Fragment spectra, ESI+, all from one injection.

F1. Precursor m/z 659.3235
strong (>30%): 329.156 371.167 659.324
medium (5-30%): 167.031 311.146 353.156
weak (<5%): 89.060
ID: Ion C30H52NaO14+, likely [M+Na]+ of C30H52O14; structure open. tR 625 s.
Fragment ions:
89.060: C4H9O2+
167.031: C6H8NaO4+
311.146: C14H24NaO6+
329.156: C14H26NaO7+
353.156: C16H26NaO7+
371.167: C16H28NaO8+
659.324: precursor

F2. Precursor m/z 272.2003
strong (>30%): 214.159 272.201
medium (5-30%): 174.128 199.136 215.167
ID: Tentative composition C18H26NO+. tR 626 s.
Fragment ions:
174.128: C12H16N+ (C6H10O lost)
199.136: C14H17N+•
214.159: C15H20N+ (C3H6O lost)
215.167: C15H21N+•
272.201: precursor

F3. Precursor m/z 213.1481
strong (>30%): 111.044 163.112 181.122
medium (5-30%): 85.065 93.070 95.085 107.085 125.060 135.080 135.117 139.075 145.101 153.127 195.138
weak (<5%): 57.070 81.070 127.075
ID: Composition C12H21O3+; not identified further. tR 627 s.
Fragment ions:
57.070: C4H9+ (C8H12O3 lost)
81.070: C6H9+ (C6H12O3 lost)
85.065: C5H9O+ (C7H12O2 lost)
93.070: C7H9+ (C5H12O3 lost)
95.085: C7H11+ (C5H10O3 lost)
107.085: C8H11+ (C4H10O3 lost)
111.044: C6H7O2+ (C6H14O lost)
125.060: C7H9O2+ (C5H12O lost)
127.075: C7H11O2+ (C5H10O lost)
135.080: C9H11O+ (C3H10O2 lost)
135.117: C10H15+ (C2H6O3 lost)
139.075: C8H11O2+ (C4H10O lost)
145.101: C11H13+ (CH8O3 lost)
153.127: C10H17O+ (C2H4O2 lost)
163.112: C11H15O+ (CH6O2 lost)
181.122: C11H17O2+ (CH4O lost)
195.138: C12H19O2+ (H2O lost)

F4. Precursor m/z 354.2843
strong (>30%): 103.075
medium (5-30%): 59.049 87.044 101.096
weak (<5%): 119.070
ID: Ion C17H40NO6+, likely [M+NH4]+ of C17H36O6; structure open. Likely class: Organooxygen compounds. tR 628 s.
Fragment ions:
59.049: C3H7O+
87.044: C4H7O2+
101.096: C6H13O+
103.075: C5H11O2+
119.070: C5H11O3+
Structure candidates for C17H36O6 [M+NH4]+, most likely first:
0.42 CCCCOCCOCCOCOCCOCCOCCCC
0.58 something else

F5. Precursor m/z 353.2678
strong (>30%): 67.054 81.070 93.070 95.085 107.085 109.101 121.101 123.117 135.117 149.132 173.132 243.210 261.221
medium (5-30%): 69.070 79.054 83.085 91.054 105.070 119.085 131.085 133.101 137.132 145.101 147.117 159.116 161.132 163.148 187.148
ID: [M+H]+ of MG 18:3, C21H36O4. tR 630 s.
Fragment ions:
67.054: C5H7+
69.070: C5H9+
79.054: C6H7+
81.070: C6H9+
83.085: C6H11+
91.054: C7H7+
93.070: C7H9+
95.085: C7H11+
105.070: C8H9+
107.085: C8H11+
109.101: C8H13+
119.085: C9H11+
121.101: C9H13+
123.117: C9H15+
131.085: C10H11+
133.101: C10H13+
135.117: C10H15+
137.132: C10H17+
145.101: C11H13+
147.117: C11H15+
149.132: C11H17+
159.116: C12H15+ (C9H22O4 lost)
161.132: C12H17+ (C9H20O4 lost)
163.148: C12H19+ (C9H18O4 lost)
173.132: C13H17+ (C8H20O4 lost)
187.148: C14H19+ (C7H18O4 lost)
243.210: C18H27+ (C3H10O4 lost)
261.221: C18H29O+ (C3H8O3 lost)

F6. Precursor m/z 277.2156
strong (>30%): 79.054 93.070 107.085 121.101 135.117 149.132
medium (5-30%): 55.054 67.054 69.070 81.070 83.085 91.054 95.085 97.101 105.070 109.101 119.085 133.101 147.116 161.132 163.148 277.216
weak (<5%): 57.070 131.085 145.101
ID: Composition C18H29O2+; not identified further. tR 632 s.
Fragment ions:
55.054: C4H7+
57.070: C4H9+
67.054: C5H7+
69.070: C5H9+
79.054: C6H7+ (C12H22O2 lost)
81.070: C6H9+ (C12H20O2 lost)
83.085: C6H11+ (C12H18O2 lost)
91.054: C7H7+ (C11H22O2 lost)
93.070: C7H9+ (C11H20O2 lost)
95.085: C7H11+ (C11H18O2 lost)
97.101: C7H13+ (C11H16O2 lost)
105.070: C8H9+ (C10H20O2 lost)
107.085: C8H11+ (C10H18O2 lost)
109.101: C8H13+ (C10H16O2 lost)
119.085: C9H11+ (C9H18O2 lost)
121.101: C9H13+ (C9H16O2 lost)
131.085: C10H11+ (C8H18O2 lost)
133.101: C10H13+ (C8H16O2 lost)
135.117: C10H15+ (C8H14O2 lost)
145.101: C11H13+ (C7H16O2 lost)
147.116: C11H15+ (C7H14O2 lost)
149.132: C11H17+ (C7H12O2 lost)
161.132: C12H17+ (C6H12O2 lost)
163.148: C12H19+ (C6H10O2 lost)
277.216: precursor

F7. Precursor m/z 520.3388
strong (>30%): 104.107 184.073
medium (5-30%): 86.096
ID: Lipid: LPC 18:2 (C26H50NO7P, [M+H]+). Double-bond position and branching are not determined. tR 633 s.
Fragment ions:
86.096: C5H12N+
104.107: C5H14NO+
184.073: C5H15NO4P+

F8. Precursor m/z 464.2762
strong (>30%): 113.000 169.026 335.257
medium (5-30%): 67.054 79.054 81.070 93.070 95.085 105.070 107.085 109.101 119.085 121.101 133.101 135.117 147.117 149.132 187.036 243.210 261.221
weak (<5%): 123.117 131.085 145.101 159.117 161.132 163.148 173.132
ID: Ion C22H43NO7P+, likely [M+NH4]+ of C22H39O7P; structure open. Likely class: Glycerophospholipids. tR 635 s.
Fragment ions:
67.054: C5H7+
79.054: C6H7+
81.070: C6H9+
93.070: C7H9+
95.085: C7H11+
105.070: C8H9+
107.085: C8H11+
109.101: C8H13+
113.000: CH6O4P+
119.085: C9H11+
121.101: C9H13+
123.117: C9H15+
131.085: C10H11+
133.101: C10H13+
135.117: C10H15+
145.101: C11H13+
147.117: C11H15+
149.132: C11H17+
159.117: C12H15+
161.132: C12H17+
163.148: C12H19+
169.026: C4H10O5P+
173.132: C13H17+
187.036: C4H12O6P+
243.210: C18H27+
261.221: C18H29O+
335.257: C21H35O3+ (CH8NO4P lost)
Structure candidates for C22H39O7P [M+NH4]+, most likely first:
0.16 CCC=CCC=CCC=CCCCCCCCC(=O)OCC(O)COP(=O)(O)OC (in silico)
0.03 CCC=CCC=CCC=CCCCCCCCC(=O)OC(CO)COP(=O)(O)OC (in silico)
0.81 something else

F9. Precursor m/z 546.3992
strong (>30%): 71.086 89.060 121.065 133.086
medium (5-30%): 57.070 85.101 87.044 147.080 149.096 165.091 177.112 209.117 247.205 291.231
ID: Ion C29H56NO8+, likely [M+NH4]+ of C29H52O8; structure open. Likely class: Phenol ethers. tR 638 s.
Fragment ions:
57.070: C4H9+
71.086: C5H11+
85.101: C6H13+
87.044: C4H7O2+
121.065: C8H9O+
147.080: C10H11O+
149.096: C10H13O+
165.091: C10H13O2+
209.117: C12H17O3+
247.205: C17H27O+
291.231: C19H31O2+
Structure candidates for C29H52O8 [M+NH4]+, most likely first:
0.49 CCCCCCCCCc1ccc(OCCOCCOCCOCCOCCOCCOCCO)cc1
0.06 CCCCCCC(C)(C)c1ccc(OCCOCCOCCOCCOCCOCCOCCO)cc1
0.05 CCC(C)CCC(CC)c1ccc(OCCOCCOCCOCCOCCOCCOCCO)cc1
0.03 CC(C)CCCCCCc1ccc(OCCOCCOCCOCCOCCOCCOCCO)cc1
0.37 something else

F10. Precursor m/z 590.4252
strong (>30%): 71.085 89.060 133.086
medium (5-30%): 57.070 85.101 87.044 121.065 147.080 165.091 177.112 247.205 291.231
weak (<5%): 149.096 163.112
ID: Ion C31H60NO9+, likely [M+NH4]+ of C31H56O9; structure open. tR 640 s.
Fragment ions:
57.070: C4H9+
71.085: C5H11+
85.101: C6H13+
87.044: C4H7O2+
121.065: C8H9O+
147.080: C10H11O+
149.096: C10H13O+
163.112: C11H15O+
165.091: C10H13O2+
247.205: C17H27O+
291.231: C19H31O2+
Structure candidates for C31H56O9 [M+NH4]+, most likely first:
0.42 CCCCCCCCCc1ccc(OCCOCCOCCOCCOCCOCCOCCOCCO)cc1
0.07 CCCCCCC(C)(C)c1ccc(OCCOCCOCCOCCOCCOCCOCCOCCO)cc1
0.03 CCC(C)CCC(CC)c1ccc(OCCOCCOCCOCCOCCOCCOCCOCCO)cc1
0.48 something else

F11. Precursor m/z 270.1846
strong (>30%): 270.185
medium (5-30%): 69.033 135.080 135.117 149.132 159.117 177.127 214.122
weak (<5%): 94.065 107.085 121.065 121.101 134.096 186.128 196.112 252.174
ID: Composition C18H24NO+; not identified further. tR 642 s.
Fragment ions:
69.033: C4H5O+
94.065: C6H8N+ (C12H16O lost)
107.085: C8H11+ (C10H13NO lost)
121.065: C8H9O+ (C10H15N lost)
121.101: C9H13+ (C9H11NO lost)
134.096: C9H12N+ (C9H12O lost)
135.080: C9H11O+ (C9H13N lost)
135.117: C10H15+ (C8H9NO lost)
149.132: C11H17+ (C7H7NO lost)
159.117: C12H15+ (C6H9NO lost)
177.127: C12H17O+ (C6H7N lost)
186.128: C13H16N+ (C5H8O lost)
196.112: C14H14N+ (C4H10O lost)
214.122: C14H16NO+ (C4H8 lost)
252.174: C18H22N+ (H2O lost)
270.185: precursor

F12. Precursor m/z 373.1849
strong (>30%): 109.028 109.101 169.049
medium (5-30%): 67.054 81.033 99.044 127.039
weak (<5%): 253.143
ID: Composition C18H29O8+; not identified further. tR 645 s.
Fragment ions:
67.054: C5H7+
81.033: C5H5O+
99.044: C5H7O2+
109.028: C6H5O2+
109.101: C8H13+
127.039: C6H7O3+
169.049: C8H9O4+
253.143: C14H21O4+ (C4H8O4 lost)

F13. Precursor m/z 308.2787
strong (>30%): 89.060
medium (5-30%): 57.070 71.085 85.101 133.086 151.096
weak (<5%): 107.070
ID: Ion C16H38NO4+, likely [M+NH4]+ of C16H34O4; structure open. Likely class: Organooxygen compounds. tR 651 s.
Fragment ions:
57.070: C4H9+
71.085: C5H11+
85.101: C6H13+
107.070: C4H11O3+
151.096: C6H15O4+ (C10H23N lost)
Structure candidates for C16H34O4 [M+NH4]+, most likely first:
0.49 2-[2-(2-decoxyethoxy)ethoxy]ethanol, CCCCCCCCCCOCCOCCOCCO
0.14 2-[2-[2-(8-methylnonoxy)ethoxy]ethoxy]ethanol, CC(C)CCCCCCCOCCOCCOCCO
0.06 2-[2-[2-(3-methylnonoxy)ethoxy]ethoxy]ethanol, CCCCCCC(C)CCOCCOCCOCCO
0.04 2-[2-[2-(7-methylnonoxy)ethoxy]ethoxy]ethanol, CCC(C)CCCCCCOCCOCCOCCO
0.27 something else

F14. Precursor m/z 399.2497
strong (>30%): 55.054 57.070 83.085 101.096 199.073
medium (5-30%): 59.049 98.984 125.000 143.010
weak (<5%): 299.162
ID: [M+H]+, C18H39O7P, CCCCOCCOP(=O)(OCCOCCCC)OCCOCCCC, Tri(butoxyethyl)phosphate [level 2]. tR 651 s.
Fragment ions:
55.054: C4H7+
57.070: C4H9+
59.049: C3H7O+
83.085: C6H11+
98.984: H4O4P+
101.096: C6H13O+
125.000: C2H6O4P+
143.010: C2H8O5P+
199.073: C6H16O5P+
299.162: C12H28O6P+ (C6H12O lost)

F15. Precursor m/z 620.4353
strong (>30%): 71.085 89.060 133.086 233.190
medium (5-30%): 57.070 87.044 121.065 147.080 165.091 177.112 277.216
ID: Level 3: related to the [M+NH4]+ ion of Nonoxynol-9, CCCCCCCCCc1ccc(OCCOCCOCCOCCOCCOCCOCCOCCOCCO)cc1, with -CH2 (-14.0157 Da). (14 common, 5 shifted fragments) So [M+NH4]+ of C32H58O10. Probably one CH2 fewer (demethylated form or lower homolog); the site is not known. The formula is firmer than the structure. tR 653 s.
Fragment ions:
57.070: C4H9+
71.085: C5H11+
87.044: C4H7O2+
89.060: C4H9O2+
121.065: C8H9O+
133.086: C6H13O3+
147.080: C10H11O+
165.091: C10H13O2+
177.112: C8H17O4+
233.190: C16H25O+
277.216: C18H29O2+

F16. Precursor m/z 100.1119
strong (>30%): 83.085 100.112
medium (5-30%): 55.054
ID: Composition C6H14N+; not identified further. tR 656 s.
Fragment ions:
55.054: C4H7+ (C2H7N lost)
83.085: C6H11+ (NH3 lost)
100.112: precursor

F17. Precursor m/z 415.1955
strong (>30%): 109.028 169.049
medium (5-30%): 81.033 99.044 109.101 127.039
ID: Composition C20H31O9+; not identified further. tR 658 s.
Fragment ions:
81.033: C5H5O+
99.044: C5H7O2+
109.028: C6H5O2+
109.101: C8H13+
127.039: C6H7O3+
169.049: C8H9O4+

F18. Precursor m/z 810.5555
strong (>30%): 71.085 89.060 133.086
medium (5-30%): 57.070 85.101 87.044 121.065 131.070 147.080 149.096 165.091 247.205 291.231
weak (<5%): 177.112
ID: Ion C41H80NO14+, likely [M+NH4]+ of C41H76O14; structure open. Likely class: Phenol ethers. tR 661 s.
Fragment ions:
57.070: C4H9+
71.085: C5H11+
85.101: C6H13+
87.044: C4H7O2+
89.060: C4H9O2+
121.065: C8H9O+
131.070: C6H11O3+
133.086: C6H13O3+
147.080: C10H11O+
149.096: C10H13O+
165.091: C10H13O2+
177.112: C8H17O4+
247.205: C17H27O+
291.231: C19H31O2+
Structure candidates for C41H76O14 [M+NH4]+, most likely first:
0.46 CCCCCCCCCc1ccc(OCCOCCOCCOCCOCCOCCOCCOCCOCCOCCOCCOCCOCCO)cc1
0.07 CCCCCCC(C)(C)c1ccc(OCCOCCOCCOCCOCCOCCOCCOCCOCCOCCOCCOCCOCCO)cc1
0.05 CCC(C)CCC(CC)c1ccc(OCCOCCOCCOCCOCCOCCOCCOCCOCCOCCOCCOCCOCCO)cc1
0.04 CCCCCC(C)(CC)c1ccc(OCCOCCOCCOCCOCCOCCOCCOCCOCCOCCOCCOCCOCCO)cc1
0.38 something else

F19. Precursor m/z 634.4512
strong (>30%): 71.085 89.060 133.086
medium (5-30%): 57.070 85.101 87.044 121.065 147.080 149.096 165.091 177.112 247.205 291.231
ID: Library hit: Nonoxynol-9; C33H60O10; [M+NH4]+; CCCCCCCCCc1ccc(OCCOCCOCCOCCOCCOCCOCCOCCOCCO)cc1. Belongs to Benzenoids > Phenol ethers. tR 665 s.
Fragment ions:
57.070: C4H9+
71.085: C5H11+
85.101: C6H13+
87.044: C4H7O2+
89.060: C4H9O2+
121.065: C8H9O+
133.086: C6H13O3+
147.080: C10H11O+
149.096: C10H13O+
165.091: C10H13O2+
177.112: C8H17O4+
247.205: C17H27O+
291.231: C19H31O2+

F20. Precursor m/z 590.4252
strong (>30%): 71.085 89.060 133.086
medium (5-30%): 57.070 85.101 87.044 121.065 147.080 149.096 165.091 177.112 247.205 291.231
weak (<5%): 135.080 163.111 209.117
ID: Ion C31H60NO9+, likely [M+NH4]+ of C31H56O9; structure open. tR 671 s.
Fragment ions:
57.070: C4H9+
71.085: C5H11+
85.101: C6H13+
87.044: C4H7O2+
121.065: C8H9O+
135.080: C9H11O+
147.080: C10H11O+
149.096: C10H13O+
163.111: C11H15O+
165.091: C10H13O2+
209.117: C12H17O3+
247.205: C17H27O+
291.231: C19H31O2+
Structure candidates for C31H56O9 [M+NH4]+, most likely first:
0.42 CCCCCCCCCc1ccc(OCCOCCOCCOCCOCCOCCOCCOCCO)cc1
0.07 CCCCCCC(C)(C)c1ccc(OCCOCCOCCOCCOCCOCCOCCOCCO)cc1
0.03 CCC(C)CCC(CC)c1ccc(OCCOCCOCCOCCOCCOCCOCCOCCO)cc1
0.48 something else

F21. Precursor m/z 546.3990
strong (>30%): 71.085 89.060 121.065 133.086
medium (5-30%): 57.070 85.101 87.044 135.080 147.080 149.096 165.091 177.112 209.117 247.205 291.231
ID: Ion C29H56NO8+, likely [M+NH4]+ of C29H52O8; structure open. Likely class: Phenol ethers. tR 673 s.
Fragment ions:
57.070: C4H9+
71.085: C5H11+
85.101: C6H13+
87.044: C4H7O2+
121.065: C8H9O+
135.080: C9H11O+
147.080: C10H11O+
149.096: C10H13O+
165.091: C10H13O2+
209.117: C12H17O3+
247.205: C17H27O+
291.231: C19H31O2+
Structure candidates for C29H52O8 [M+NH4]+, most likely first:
0.49 CCCCCCCCCc1ccc(OCCOCCOCCOCCOCCOCCOCCO)cc1
0.06 CCCCCCC(C)(C)c1ccc(OCCOCCOCCOCCOCCOCCOCCO)cc1
0.05 CCC(C)CCC(CC)c1ccc(OCCOCCOCCOCCOCCOCCOCCO)cc1
0.03 CC(C)CCCCCCc1ccc(OCCOCCOCCOCCOCCOCCOCCO)cc1
0.37 something else

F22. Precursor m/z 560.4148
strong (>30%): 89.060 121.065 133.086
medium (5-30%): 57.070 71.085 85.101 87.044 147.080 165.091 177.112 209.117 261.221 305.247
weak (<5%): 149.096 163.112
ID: Ion C30H58NO8+, likely [M+NH4]+ of C30H54O8; structure open. tR 680 s.
Fragment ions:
57.070: C4H9+
71.085: C5H11+
85.101: C6H13+
87.044: C4H7O2+
121.065: C8H9O+
147.080: C10H11O+
149.096: C10H13O+
163.112: C11H15O+
165.091: C10H13O2+
209.117: C12H17O3+
261.221: C18H29O+
305.247: C20H33O2+
Structure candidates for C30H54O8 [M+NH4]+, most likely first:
0.14 CCCCCCCCCCc1ccc(OCCOCCOCCOCCOCCOCCOCCO)cc1 (in silico)
0.04 CCCCCCCC(C)(C)c1ccc(OCCOCCOCCOCCOCCOCCOCCO)cc1 (in silico)
0.82 something else

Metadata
Organism: Nicotiana benthamiana
Mass spectrometer: Q Exactive
Preparation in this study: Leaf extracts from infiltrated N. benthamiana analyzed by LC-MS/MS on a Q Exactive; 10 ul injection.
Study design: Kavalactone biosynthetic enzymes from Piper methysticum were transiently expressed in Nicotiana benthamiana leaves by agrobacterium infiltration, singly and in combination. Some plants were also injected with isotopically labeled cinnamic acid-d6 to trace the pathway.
Genotype: wild type, uninfiltrated
Material: leaf
Treatment: no labeled substrate
Title: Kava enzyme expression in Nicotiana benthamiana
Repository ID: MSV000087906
